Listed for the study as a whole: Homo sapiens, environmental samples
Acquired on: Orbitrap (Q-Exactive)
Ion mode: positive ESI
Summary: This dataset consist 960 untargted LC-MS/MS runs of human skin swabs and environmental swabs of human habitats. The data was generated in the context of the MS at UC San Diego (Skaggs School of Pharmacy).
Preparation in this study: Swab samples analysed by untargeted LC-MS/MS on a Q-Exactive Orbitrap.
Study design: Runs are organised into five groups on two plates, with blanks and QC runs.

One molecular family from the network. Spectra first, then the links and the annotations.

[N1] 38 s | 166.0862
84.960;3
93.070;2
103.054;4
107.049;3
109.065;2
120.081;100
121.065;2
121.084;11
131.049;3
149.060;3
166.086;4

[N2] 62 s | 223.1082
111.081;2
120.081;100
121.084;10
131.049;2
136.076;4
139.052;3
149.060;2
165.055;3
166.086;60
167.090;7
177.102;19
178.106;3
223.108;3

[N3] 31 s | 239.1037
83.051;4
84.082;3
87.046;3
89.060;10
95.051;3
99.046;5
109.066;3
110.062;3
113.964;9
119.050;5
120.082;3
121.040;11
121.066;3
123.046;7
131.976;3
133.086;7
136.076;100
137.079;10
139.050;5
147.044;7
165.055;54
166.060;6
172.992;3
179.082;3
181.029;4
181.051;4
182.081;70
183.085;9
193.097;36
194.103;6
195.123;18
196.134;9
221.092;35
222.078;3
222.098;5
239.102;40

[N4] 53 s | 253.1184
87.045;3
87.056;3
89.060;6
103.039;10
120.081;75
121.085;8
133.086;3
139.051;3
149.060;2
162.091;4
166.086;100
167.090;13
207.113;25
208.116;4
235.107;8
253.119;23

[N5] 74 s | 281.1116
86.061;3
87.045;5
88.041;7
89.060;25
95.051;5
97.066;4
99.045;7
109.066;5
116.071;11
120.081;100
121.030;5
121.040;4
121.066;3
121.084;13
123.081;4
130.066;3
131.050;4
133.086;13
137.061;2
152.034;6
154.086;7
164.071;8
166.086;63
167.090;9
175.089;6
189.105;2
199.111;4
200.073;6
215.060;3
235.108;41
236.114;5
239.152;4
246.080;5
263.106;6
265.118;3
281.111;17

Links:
N4 = N2 +CH2O (30.010)
N2 = N1 +C2H3NO (57.022)
N3 = N2 +O (15.996)
N5 = N4 +CO (27.993)

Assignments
N2: Putatively Glycyl-L-phenylalanine (C11H14N2O3, [M+H]+): c1cccc(CC(NC(=O)CN)C(=O)O)c1
N4: Formula C12H16N2O4, ion [M+H]+. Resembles Ser-phe (C(=O)(NC(Cc1ccccc1)C(=O)O)C(N)CO) but not peak for peak; possibly an isomer.
N1: The ion is C9H12NO2+.
N3: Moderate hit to Gly-Tyr, C(Cc1ccc(O)cc1)(N=C(O)CN)C(=O)O; C11H14N2O4 as [M+H]+. The formula is firmer than the structure.
N5: Formula C13H16N2O5, ion [M+H]+. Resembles Asp-Phe (NC(CC(=O)O)C(O)=NC(Cc1ccccc1)C(=O)O) but not peak for peak; possibly an isomer.
